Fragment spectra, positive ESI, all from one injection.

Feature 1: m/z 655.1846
85.043,41
347.077,999 "C17H15O8+"
348.080,165
509.125,106 "C23H25O13+"
What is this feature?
Ion formula C29H35O17+; adduct and structure open. Likely class: Flavonoids. Confidence 1.00. RT 6.2 min.

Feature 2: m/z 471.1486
71.047,55
85.026,134
163.040,999 "C9H7O3+"
164.034,160
167.116,70
Identity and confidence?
Ion formula C21H27O12+; adduct and structure open. Confidence 0.93. RT 6.3 min.
Candidates for C21H26O12 [M+H]+, with the chance of each: CC1OC(OCC2OC(Oc3ccc4ccc(=O)oc4c3)C(O)C(O)C2O)C(O)C(O)C1O 0.13; CC1OC(OC2C(Oc3ccc4ccc(=O)oc4c3)OC(CO)C(O)C2O)C(O)C(O)C1O 0.04; none of these 0.83

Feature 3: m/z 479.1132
73.029,76 "C3H5O2+"
85.028,97 "C4H5O2+"
97.032,84
109.027,55 "C6H5O2+"
127.036,52
145.049,115 "C6H9O4+"
317.063,999 "C16H13O7+"
318.073,119
319.062,67
Annotation?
Ion formula C22H23O12+; adduct and structure open. Likely class: Flavonoids. Confidence 1.00. RT 6.6 min.

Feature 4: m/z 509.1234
69.032,54 "C4H5O+"
85.029,110 "C4H5O2+"
127.038,71 "C6H7O3+"
145.053,51
347.076,999 "C17H15O8+"
347.190,59
348.084,206
348.151,71
Annotation?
Ion C23H25O13+, likely [M+H]+ of C23H24O13; structure open. Likely class: Flavonoids. Confidence 0.95. RT 6.8 min.

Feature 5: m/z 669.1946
177.057,54 "C10H9O3+"
329.088,55 "C14H17O9+"
361.090,999
362.099,228
523.139,66 "C24H27O13+"
523.240,123
Which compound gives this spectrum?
Ion C30H37O17+, likely [M+H]+ of C30H36O17; structure open. Likely class: Flavonoids. Confidence 0.94. RT 7.5 min.

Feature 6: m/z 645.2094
81.070,248 "C6H9+"
121.099,112 "C9H13+"
127.038,58 "C6H7O3+"
139.113,42 "C9H15O+"
149.096,840 "C10H13O+"
150.098,157
167.106,542 "C10H15O2+"
168.110,89
293.137,196 "C16H21O5+"
311.152,237
312.164,51
317.067,999 "C16H13O7+"
318.067,102
329.162,367 "C16H25O7+"
Which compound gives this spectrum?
Ion C32H37O14+, likely [M+H]+ of C32H36O14; structure open. Likely class: Flavonoids. Confidence 0.99. RT 8.6 min.
Candidates for C32H36O14 [M+H]+, with the chance of each: COc1cc(-c2oc3cc(O)cc(O)c3c(=O)c2OC2OC(COC(=O)C3=CCC(C(C)(C)O)CC3)C(O)C(O)C2O)ccc1O (in silico) 0.17; none of these 0.83

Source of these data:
Source: Eremophila demissa
Acquired on: micrOTOF-Q II
Study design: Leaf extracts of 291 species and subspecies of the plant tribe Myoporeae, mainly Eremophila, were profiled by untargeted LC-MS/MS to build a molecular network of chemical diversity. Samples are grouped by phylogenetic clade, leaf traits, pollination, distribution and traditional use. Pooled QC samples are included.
Run details: material: leaf extract; phylogenetic clade: h10; setting: eremean
Project: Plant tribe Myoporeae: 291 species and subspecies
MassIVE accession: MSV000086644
